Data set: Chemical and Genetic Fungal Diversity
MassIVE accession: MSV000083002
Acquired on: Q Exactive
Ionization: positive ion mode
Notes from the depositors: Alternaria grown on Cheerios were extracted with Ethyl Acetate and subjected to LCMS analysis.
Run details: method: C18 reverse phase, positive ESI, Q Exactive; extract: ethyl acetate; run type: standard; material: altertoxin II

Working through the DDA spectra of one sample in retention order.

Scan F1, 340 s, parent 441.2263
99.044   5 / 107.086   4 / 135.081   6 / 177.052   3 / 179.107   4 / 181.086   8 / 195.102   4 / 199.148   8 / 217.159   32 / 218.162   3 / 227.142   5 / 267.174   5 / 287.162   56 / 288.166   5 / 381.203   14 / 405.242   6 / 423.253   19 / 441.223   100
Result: Ion C24H34NaO6+, likely [M+Na]+ of C24H34O6; structure open. Estimated probability 0.97.
Annotated peaks: 441.223 C24H34NaO6+ precursor; 381.203 C22H30NaO4+ (C2H4O2 lost); 287.162 C16H24NaO3+ (C8H10O3 lost); 267.174 C19H23O+ (C5H11NaO5 lost); 217.159 C15H21O+; 199.148 C15H19+; 195.102 C11H15O3+; 181.086 C10H13O3+; 179.107 C11H15O2+; 177.052 C8H10NaO3+; 135.081 C9H11O+; 107.086 C8H11+; 99.044 C5H7O2+

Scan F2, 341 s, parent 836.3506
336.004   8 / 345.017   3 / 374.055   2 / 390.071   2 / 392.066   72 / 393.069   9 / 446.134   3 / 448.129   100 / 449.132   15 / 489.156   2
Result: No annotation.

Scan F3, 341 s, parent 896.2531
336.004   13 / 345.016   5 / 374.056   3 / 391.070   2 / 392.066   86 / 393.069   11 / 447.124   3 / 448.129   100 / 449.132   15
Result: Unknown.

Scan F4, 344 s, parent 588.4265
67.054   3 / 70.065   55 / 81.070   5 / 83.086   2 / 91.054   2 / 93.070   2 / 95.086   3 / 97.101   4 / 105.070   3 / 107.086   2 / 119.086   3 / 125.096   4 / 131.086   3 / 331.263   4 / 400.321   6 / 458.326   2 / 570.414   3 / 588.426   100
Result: Best ion formula, uncertain: C35H58NO6+. Estimated probability 0.59.
Annotated peaks: 588.426 C35H58NO6+ precursor; 570.414 C35H56NO5+ (H2O lost); 400.321 C26H42NO2+ (C9H16O4 lost); 331.263 C22H35O2+; 131.086 C10H11+; 125.096 C8H13O+; 119.086 C9H11+; 105.070 C8H9+; 97.101 C7H13+; 95.086 C7H11+; 93.070 C7H9+; 81.070 C6H9+; 70.065 C4H8N+; 67.054 C5H7+

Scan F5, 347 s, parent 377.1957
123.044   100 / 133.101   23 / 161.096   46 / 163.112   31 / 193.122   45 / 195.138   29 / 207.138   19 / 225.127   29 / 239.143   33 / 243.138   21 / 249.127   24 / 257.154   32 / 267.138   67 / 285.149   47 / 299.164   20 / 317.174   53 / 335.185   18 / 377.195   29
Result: Ion C21H29O6+, likely [M+H]+ of C21H28O6; structure open. Estimated probability 0.96.
Annotated peaks: 377.195 C21H29O6+ precursor; 335.185 C19H27O5+ (C2H2O lost); 317.174 C19H25O4+ (C2H4O2 lost); 299.164 C19H23O3+ (C2H6O3 lost); 285.149 C18H21O3+ (C3H8O3 lost); 267.138 C18H19O2+ (C3H10O4 lost); 257.154 C17H21O2+ (C4H8O4 lost); 249.127 C18H17O+ (C3H12O5 lost); 243.138 C16H19O2+ (C5H10O4 lost); 239.143 C17H19O+ (C4H10O5 lost); 225.127 C16H17O+ (C5H12O5 lost); 207.138 C13H19O2+ (C8H10O4 lost); 195.138 C12H19O2+ (C9H10O4 lost); 193.122 C12H17O2+ (C9H12O4 lost); 163.112 C11H15O+; 161.096 C11H13O+; 133.101 C10H13+; 123.044 C7H7O2+

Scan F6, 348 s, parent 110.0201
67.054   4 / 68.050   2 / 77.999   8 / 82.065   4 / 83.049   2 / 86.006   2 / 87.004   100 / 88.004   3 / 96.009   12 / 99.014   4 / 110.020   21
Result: No annotation.

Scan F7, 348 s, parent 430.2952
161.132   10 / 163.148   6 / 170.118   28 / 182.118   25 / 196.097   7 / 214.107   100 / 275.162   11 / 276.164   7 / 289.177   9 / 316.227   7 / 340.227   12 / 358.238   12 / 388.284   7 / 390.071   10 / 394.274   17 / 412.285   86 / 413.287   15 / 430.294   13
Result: Level 2: C26H39NO4 | [M+H]+ | CCC(C)c1c(O)c(C(=O)C2C3C(C)CC(C)CC3C=CC2C2(C)OC2C)c(O)n1C.
Annotated peaks: 430.294 C26H40NO4+ precursor; 412.285 C26H38NO3+ (H2O lost); 394.274 C26H36NO2+ (2 H2O lost); 388.284 C24H38NO3+ (C2H2O lost); 358.238 C22H32NO3+ (piece *C1C=CC2CC(C)CC(C)C2C1C(=O)c1c(O)c(C(C)CC)n(C)c1O); 340.227 C22H30NO2+ (C4H10O2 lost); 316.227 C20H30NO2+ (C6H10O2 lost); 214.107 C10H16NO4+; 196.097 C10H14NO3+ (piece *C(=O)c1c(O)c(C(C)CC)n(C)c1O); 182.118 C10H16NO2+; 170.118 C9H16NO2+ (piece *c1c(O)c(C(C)CC)n(C)c1O); 163.148 C12H19+; 161.132 C12H17+

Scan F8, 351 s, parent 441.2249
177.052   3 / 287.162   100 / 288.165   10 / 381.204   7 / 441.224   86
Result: Ion C24H34NaO6+, likely [M+Na]+ of C24H34O6; structure open. Estimated probability 0.99.
Annotated peaks: 441.224 C24H34NaO6+ precursor; 381.204 C22H30NaO4+ (C2H4O2 lost); 287.162 C16H24NaO3+ (C8H10O3 lost)

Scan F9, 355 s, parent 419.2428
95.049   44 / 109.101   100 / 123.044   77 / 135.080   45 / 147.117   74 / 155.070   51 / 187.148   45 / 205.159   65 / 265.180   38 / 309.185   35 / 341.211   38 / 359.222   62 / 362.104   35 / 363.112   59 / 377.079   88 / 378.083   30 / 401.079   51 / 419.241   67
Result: The ion is C24H35O6+. Class: Prenol lipids. Estimated probability 0.98.
Annotated peaks: 419.241 C24H35O6+ precursor; 359.222 C22H31O4+ (C2H4O2 lost); 341.211 C22H29O3+ (C2H6O3 lost); 309.185 C21H25O2+ (C3H10O4 lost); 265.180 C16H25O3+ (C8H10O3 lost); 205.159 C14H21O+; 187.148 C14H19+; 155.070 C8H11O3+; 147.117 C11H15+; 135.080 C9H11O+; 123.044 C7H7O2+; 109.101 C8H13+; 95.049 C6H7O+

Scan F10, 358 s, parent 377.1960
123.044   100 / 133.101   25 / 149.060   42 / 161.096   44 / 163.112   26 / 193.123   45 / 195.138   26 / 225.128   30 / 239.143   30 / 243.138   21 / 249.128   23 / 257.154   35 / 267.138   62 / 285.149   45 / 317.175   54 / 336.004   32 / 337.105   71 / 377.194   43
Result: Ion C21H29O6+, likely [M+H]+ of C21H28O6; structure open. Estimated probability 0.95.
Annotated peaks: 377.194 C21H29O6+ precursor; 317.175 C19H25O4+ (C2H4O2 lost); 285.149 C18H21O3+ (C3H8O3 lost); 267.138 C18H19O2+ (C3H10O4 lost); 257.154 C17H21O2+ (C4H8O4 lost); 249.128 C18H17O+ (C3H12O5 lost); 243.138 C16H19O2+ (C5H10O4 lost); 239.143 C17H19O+ (C4H10O5 lost); 225.128 C16H17O+ (C5H12O5 lost); 195.138 C12H19O2+ (C9H10O4 lost); 193.123 C12H17O2+ (C9H12O4 lost); 163.112 C11H15O+; 161.096 C11H13O+; 149.060 C9H9O2+; 133.101 C10H13+; 123.044 C7H7O2+

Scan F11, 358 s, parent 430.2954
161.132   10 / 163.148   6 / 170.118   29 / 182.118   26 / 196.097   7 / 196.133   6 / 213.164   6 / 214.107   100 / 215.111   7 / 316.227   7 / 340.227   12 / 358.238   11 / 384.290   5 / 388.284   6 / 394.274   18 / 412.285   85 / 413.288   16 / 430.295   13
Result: Level 2: C26H39NO4 | [M+H]+ | CCC(C)c1c(O)c(C(=O)C2C3C(C)CC(C)CC3C=CC2C2(C)OC2C)c(O)n1C.
Annotated peaks: 430.295 C26H40NO4+ precursor; 412.285 C26H38NO3+ (H2O lost); 394.274 C26H36NO2+ (2 H2O lost); 388.284 C24H38NO3+ (C2H2O lost); 384.290 C25H38NO2+ (CH2O2 lost); 358.238 C22H32NO3+ (piece *C1C=CC2CC(C)CC(C)C2C1C(=O)c1c(O)c(C(C)CC)n(C)c1O); 340.227 C22H30NO2+ (C4H10O2 lost); 316.227 C20H30NO2+ (C6H10O2 lost); 214.107 C10H16NO4+; 213.164 C16H21+; 196.133 C11H18NO2+; 196.097 C10H14NO3+ (piece *C(=O)c1c(O)c(C(C)CC)n(C)c1O); 182.118 C10H16NO2+; 170.118 C9H16NO2+ (piece *c1c(O)c(C(C)CC)n(C)c1O); 163.148 C12H19+; 161.132 C12H17+

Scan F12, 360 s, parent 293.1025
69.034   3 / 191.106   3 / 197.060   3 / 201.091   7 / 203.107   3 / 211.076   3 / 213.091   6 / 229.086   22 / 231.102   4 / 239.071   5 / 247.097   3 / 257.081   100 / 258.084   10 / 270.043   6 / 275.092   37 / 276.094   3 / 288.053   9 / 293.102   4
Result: Formula C15H16O6, ion [M+H]+. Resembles Altenuene (COc1cc(O)c2c(c1)C1=CC(O)C(O)CC1(C)OC2=O) but not peak for peak; possibly an isomer.
Annotated peaks: 293.102 C15H17O6+ precursor; 275.092 C15H15O5+ (H2O lost); 257.081 C15H13O4+ (2 H2O lost); 247.097 C14H15O4+ (CH2O2 lost); 239.071 C15H11O3+ (3 H2O lost); 231.102 C14H15O3+ (CH2O3 lost); 229.086 C14H13O3+ (CH2O2 + H2O lost); 213.091 C14H13O2+ (CH4O4 lost); 203.107 C13H15O2+ (C2H2O4 lost); 69.034 C4H5O+

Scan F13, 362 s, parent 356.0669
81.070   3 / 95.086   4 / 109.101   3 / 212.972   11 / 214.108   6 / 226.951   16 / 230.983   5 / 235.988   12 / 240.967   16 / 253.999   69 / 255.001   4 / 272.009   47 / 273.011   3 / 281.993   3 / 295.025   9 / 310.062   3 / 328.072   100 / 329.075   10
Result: Not annotated.

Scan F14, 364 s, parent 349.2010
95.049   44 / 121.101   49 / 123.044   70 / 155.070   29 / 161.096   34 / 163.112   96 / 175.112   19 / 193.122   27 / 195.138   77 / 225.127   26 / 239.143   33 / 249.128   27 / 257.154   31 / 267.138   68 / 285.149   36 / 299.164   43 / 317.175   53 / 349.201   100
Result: The ion is C20H29O5+. Estimated probability 0.99.
Annotated peaks: 349.201 C20H29O5+ precursor; 317.175 C19H25O4+ (CH4O lost); 299.164 C19H23O3+ (CH6O2 lost); 285.149 C18H21O3+ (C2H8O2 lost); 267.138 C18H19O2+ (C2H10O3 lost); 257.154 C17H21O2+ (C3H8O3 lost); 249.128 C18H17O+ (C2H12O4 lost); 239.143 C17H19O+ (C3H10O4 lost); 195.138 C12H19O2+ (C8H10O3 lost); 193.122 C12H17O2+ (C8H12O3 lost); 175.112 C12H15O+ (C8H14O4 lost); 163.112 C11H15O+ (C9H14O4 lost); 161.096 C11H13O+ (C9H16O4 lost); 155.070 C8H11O3+ (C12H18O2 lost); 123.044 C7H7O2+; 121.101 C9H13+; 95.049 C6H7O+

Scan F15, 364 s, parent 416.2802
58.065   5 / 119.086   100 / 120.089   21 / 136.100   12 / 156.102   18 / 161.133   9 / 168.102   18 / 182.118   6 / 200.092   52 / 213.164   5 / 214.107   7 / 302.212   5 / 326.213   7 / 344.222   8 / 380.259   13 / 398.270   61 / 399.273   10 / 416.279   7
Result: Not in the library, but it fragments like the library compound (CCC(C)c1c(O)c(C(=O)C2C3C(C)CC(C)CC3C=CC2C2(C)OC2C)c(O)n1C) offset by -14.0157 = -CH2. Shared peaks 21, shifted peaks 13. That gives C25H37NO4 ([M+H]+). The formula is firmer than the structure.
Annotated peaks: 416.279 C25H38NO4+ precursor; 398.270 C25H36NO3+ (H2O lost); 380.259 C25H34NO2+ (2 H2O lost); 344.222 C21H30NO3+ (C4H8O lost); 302.212 C19H28NO2+ (C6H10O2 lost); 214.107 C10H16NO4+; 213.164 C16H21+; 200.092 C9H14NO4+; 182.118 C10H16NO2+; 168.102 C9H14NO2+; 161.133 C12H17+; 156.102 C8H14NO2+; 119.086 C9H11+

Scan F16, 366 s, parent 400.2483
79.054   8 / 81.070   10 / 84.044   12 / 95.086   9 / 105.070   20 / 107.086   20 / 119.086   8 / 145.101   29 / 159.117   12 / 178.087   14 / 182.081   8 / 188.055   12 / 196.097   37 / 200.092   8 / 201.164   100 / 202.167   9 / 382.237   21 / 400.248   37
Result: Altersetin, C24H33NO4, [M+H]+, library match (level 2). SMILES C1(C(C)O)N=C(O)C(=C(O)C2(C)C(C=CC=CC)C=CC3CC(C)CCC32)C1=O Ambiguous: CC=CC=CC1C=CC2CC(C)CCC2C1(C)C(=O)c1c(O)[nH]c(C(C)O)c1O fits too. Compound class: Organoheterocyclic compounds > Pyrrolines.
Annotated peaks: 400.248 C24H34NO4+ precursor; 382.237 C24H32NO3+ (H2O lost); 201.164 C15H21+ (C9H13NO4 lost); 196.097 C10H14NO3+; 182.081 C9H12NO3+; 178.087 C10H12NO2+; 159.117 C12H15+; 145.101 C11H13+; 119.086 C9H11+; 107.086 C8H11+; 105.070 C8H9+; 95.086 C7H11+; 84.044 C4H6NO+; 81.070 C6H9+; 79.054 C6H7+

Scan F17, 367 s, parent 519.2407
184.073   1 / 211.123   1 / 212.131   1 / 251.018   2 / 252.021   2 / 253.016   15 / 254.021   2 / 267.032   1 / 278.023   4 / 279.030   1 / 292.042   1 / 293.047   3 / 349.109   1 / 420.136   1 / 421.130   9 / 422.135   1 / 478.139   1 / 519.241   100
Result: Unassigned.

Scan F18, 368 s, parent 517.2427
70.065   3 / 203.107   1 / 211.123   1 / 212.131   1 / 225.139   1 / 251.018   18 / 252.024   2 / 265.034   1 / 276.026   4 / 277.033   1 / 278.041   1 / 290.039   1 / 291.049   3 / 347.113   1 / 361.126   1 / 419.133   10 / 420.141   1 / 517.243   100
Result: Unknown.

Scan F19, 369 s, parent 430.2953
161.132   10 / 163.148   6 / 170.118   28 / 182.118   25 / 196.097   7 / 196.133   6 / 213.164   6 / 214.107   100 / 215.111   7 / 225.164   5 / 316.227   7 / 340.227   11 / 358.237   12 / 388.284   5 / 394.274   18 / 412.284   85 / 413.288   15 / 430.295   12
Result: Level 2: C26H39NO4 | [M+H]+ | CCC(C)c1c(O)c(C(=O)C2C3C(C)CC(C)CC3C=CC2C2(C)OC2C)c(O)n1C.
Annotated peaks: 430.295 C26H40NO4+ precursor; 412.284 C26H38NO3+ (H2O lost); 394.274 C26H36NO2+ (2 H2O lost); 388.284 C24H38NO3+ (C2H2O lost); 358.237 C22H32NO3+ (piece *C1C=CC2CC(C)CC(C)C2C1C(=O)c1c(O)c(C(C)CC)n(C)c1O); 340.227 C22H30NO2+ (C4H10O2 lost); 316.227 C20H30NO2+ (C6H10O2 lost); 225.164 C17H21+; 214.107 C10H16NO4+; 213.164 C16H21+; 196.133 C11H18NO2+; 196.097 C10H14NO3+ (piece *C(=O)c1c(O)c(C(C)CC)n(C)c1O); 182.118 C10H16NO2+; 170.118 C9H16NO2+ (piece *c1c(O)c(C(C)CC)n(C)c1O); 163.148 C12H19+; 161.132 C12H17+

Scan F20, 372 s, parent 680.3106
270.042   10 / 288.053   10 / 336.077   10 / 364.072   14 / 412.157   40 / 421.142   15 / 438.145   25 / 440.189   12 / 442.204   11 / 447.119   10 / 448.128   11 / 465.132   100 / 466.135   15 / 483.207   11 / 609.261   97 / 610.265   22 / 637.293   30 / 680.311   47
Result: Unknown.

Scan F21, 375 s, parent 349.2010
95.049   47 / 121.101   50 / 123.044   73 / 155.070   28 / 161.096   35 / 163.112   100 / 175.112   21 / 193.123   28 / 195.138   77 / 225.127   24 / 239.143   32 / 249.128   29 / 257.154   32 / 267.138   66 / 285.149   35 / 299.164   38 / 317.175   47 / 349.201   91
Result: The ion is C20H29O5+. Estimated probability 0.99.
Annotated peaks: 349.201 C20H29O5+ precursor; 317.175 C19H25O4+ (CH4O lost); 299.164 C19H23O3+ (CH6O2 lost); 285.149 C18H21O3+ (C2H8O2 lost); 267.138 C18H19O2+ (C2H10O3 lost); 257.154 C17H21O2+ (C3H8O3 lost); 249.128 C18H17O+ (C2H12O4 lost); 239.143 C17H19O+ (C3H10O4 lost); 195.138 C12H19O2+ (C8H10O3 lost); 193.123 C12H17O2+ (C8H12O3 lost); 175.112 C12H15O+ (C8H14O4 lost); 163.112 C11H15O+ (C9H14O4 lost); 161.096 C11H13O+ (C9H16O4 lost); 155.070 C8H11O3+ (C12H18O2 lost); 123.044 C7H7O2+; 121.101 C9H13+; 95.049 C6H7O+

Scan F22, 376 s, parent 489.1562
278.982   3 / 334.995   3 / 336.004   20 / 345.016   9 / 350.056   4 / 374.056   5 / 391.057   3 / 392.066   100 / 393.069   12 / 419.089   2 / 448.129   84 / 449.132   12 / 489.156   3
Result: No annotation.

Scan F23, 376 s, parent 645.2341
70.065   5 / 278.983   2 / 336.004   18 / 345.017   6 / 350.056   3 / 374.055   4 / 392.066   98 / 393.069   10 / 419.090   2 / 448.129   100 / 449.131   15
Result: Unknown.

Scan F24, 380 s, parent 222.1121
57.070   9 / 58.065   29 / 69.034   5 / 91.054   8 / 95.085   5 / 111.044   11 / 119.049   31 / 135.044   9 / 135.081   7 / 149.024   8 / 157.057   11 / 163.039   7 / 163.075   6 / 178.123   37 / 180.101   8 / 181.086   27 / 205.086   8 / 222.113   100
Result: The ion is C12H16NO3+. Estimated probability 0.99.
Annotated peaks: 222.113 C12H16NO3+ precursor; 205.086 C12H13O3+ (NH3 lost); 181.086 C10H13O3+ (C2H3N lost); 180.101 C10H14NO2+ (C2H2O lost); 178.123 C11H16NO+ (CO2 lost); 163.075 C10H11O2+ (C2H5NO lost); 163.039 C9H7O3+ (C3H9N lost); 149.024 C8H5O3+ (C4H11N lost); 135.081 C9H11O+ (C3H5NO2 lost); 135.044 C8H7O2+ (C4H9NO lost); 119.049 C8H7O+ (C4H9NO2 lost); 111.044 C6H7O2+ (C6H9NO lost); 95.085 C7H11+ (C5H5NO3 lost); 91.054 C7H7+ (C5H9NO3 lost); 69.034 C4H5O+ (C8H11NO2 lost); 58.065 C3H8N+ (C9H8O3 lost); 57.070 C4H9+ (C8H7NO3 lost)

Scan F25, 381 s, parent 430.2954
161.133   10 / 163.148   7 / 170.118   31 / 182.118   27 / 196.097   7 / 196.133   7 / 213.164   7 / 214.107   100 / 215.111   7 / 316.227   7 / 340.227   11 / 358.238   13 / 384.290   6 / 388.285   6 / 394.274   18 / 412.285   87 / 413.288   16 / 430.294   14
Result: C26H39NO4, [M+H]+, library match (level 2). SMILES CCC(C)c1c(O)c(C(=O)C2C3C(C)CC(C)CC3C=CC2C2(C)OC2C)c(O)n1C.
Annotated peaks: 430.294 C26H40NO4+ precursor; 412.285 C26H38NO3+ (H2O lost); 394.274 C26H36NO2+ (2 H2O lost); 388.285 C24H38NO3+ (C2H2O lost); 384.290 C25H38NO2+ (CH2O2 lost); 358.238 C22H32NO3+ (piece *C1C=CC2CC(C)CC(C)C2C1C(=O)c1c(O)c(C(C)CC)n(C)c1O); 340.227 C22H30NO2+ (C4H10O2 lost); 316.227 C20H30NO2+ (C6H10O2 lost); 214.107 C10H16NO4+; 213.164 C16H21+; 196.133 C11H18NO2+; 196.097 C10H14NO3+ (piece *C(=O)c1c(O)c(C(C)CC)n(C)c1O); 182.118 C10H16NO2+; 170.118 C9H16NO2+ (piece *c1c(O)c(C(C)CC)n(C)c1O); 163.148 C12H19+; 161.133 C12H17+

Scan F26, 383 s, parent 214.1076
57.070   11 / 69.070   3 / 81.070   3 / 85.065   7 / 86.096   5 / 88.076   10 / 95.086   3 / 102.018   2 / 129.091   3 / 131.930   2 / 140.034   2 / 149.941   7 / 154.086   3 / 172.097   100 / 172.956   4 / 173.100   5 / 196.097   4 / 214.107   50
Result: The ion is C10H16NO4+. Estimated probability 1.00.
Annotated peaks: 214.107 C10H16NO4+ precursor; 196.097 C10H14NO3+ (H2O lost); 172.097 C8H14NO3+ (C2H2O lost); 88.076 C4H10NO+ (C6H6O3 lost); 86.096 C5H12N+ (C5H4O4 lost); 85.065 C5H9O+ (C5H7NO3 lost); 57.070 C4H9+ (C6H7NO4 lost)

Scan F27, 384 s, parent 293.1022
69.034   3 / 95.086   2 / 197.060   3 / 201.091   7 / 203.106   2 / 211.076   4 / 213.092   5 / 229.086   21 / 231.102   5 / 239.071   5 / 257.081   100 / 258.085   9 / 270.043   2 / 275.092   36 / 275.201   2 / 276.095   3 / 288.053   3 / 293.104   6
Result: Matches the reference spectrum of Altenuene. Formula C15H16O6, ion [M+H]+, structure C1(=O)OC2(C)CC(O)C(O)C=C2c2cc(OC)cc(O)c21.
Annotated peaks: 293.104 C15H17O6+ precursor; 275.092 C15H15O5+ (H2O lost); 257.081 C15H13O4+ (2 H2O lost); 239.071 C15H11O3+ (3 H2O lost); 231.102 C14H15O3+ (CH2O3 lost); 229.086 C14H13O3+ (CH2O2 + H2O lost); 213.092 C14H13O2+ (CH4O4 lost); 69.034 C4H5O+

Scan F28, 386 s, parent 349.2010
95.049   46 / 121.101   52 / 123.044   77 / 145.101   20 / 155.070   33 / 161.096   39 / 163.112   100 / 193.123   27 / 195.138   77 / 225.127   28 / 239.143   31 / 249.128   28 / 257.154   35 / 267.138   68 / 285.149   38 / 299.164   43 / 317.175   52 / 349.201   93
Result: The ion is C20H29O5+. Estimated probability 0.99.
Annotated peaks: 349.201 C20H29O5+ precursor; 317.175 C19H25O4+ (CH4O lost); 299.164 C19H23O3+ (CH6O2 lost); 285.149 C18H21O3+ (C2H8O2 lost); 267.138 C18H19O2+ (C2H10O3 lost); 257.154 C17H21O2+ (C3H8O3 lost); 249.128 C18H17O+ (C2H12O4 lost); 239.143 C17H19O+ (C3H10O4 lost); 195.138 C12H19O2+ (C8H10O3 lost); 193.123 C12H17O2+ (C8H12O3 lost); 163.112 C11H15O+ (C9H14O4 lost); 161.096 C11H13O+ (C9H16O4 lost); 155.070 C8H11O3+ (C12H18O2 lost); 145.101 C11H13+; 123.044 C7H7O2+; 121.101 C9H13+; 95.049 C6H7O+

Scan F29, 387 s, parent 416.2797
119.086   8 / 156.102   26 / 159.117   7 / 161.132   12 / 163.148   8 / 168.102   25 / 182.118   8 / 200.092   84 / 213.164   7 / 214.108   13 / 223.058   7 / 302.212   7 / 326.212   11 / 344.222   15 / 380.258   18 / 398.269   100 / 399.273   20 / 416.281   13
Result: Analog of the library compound (CCC(C)c1c(O)c(C(=O)C2C3C(C)CC(C)CC3C=CC2C2(C)OC2C)c(O)n1C); mass difference -14.0157, -CH2. (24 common, 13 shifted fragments) That gives C25H37NO4 ([M+H]+). Reads as one CH2 fewer (demethylated form or lower homolog). The link is tentative.
Annotated peaks: 416.281 C25H38NO4+ precursor; 398.269 C25H36NO3+ (H2O lost); 380.258 C25H34NO2+ (2 H2O lost); 344.222 C21H30NO3+ (C4H8O lost); 326.212 C21H28NO2+ (C4H10O2 lost); 302.212 C19H28NO2+ (C6H10O2 lost); 214.108 C10H16NO4+; 213.164 C16H21+; 200.092 C9H14NO4+; 182.118 C10H16NO2+; 168.102 C9H14NO2+; 163.148 C12H19+; 161.132 C12H17+; 159.117 C12H15+; 156.102 C8H14NO2+; 119.086 C9H11+
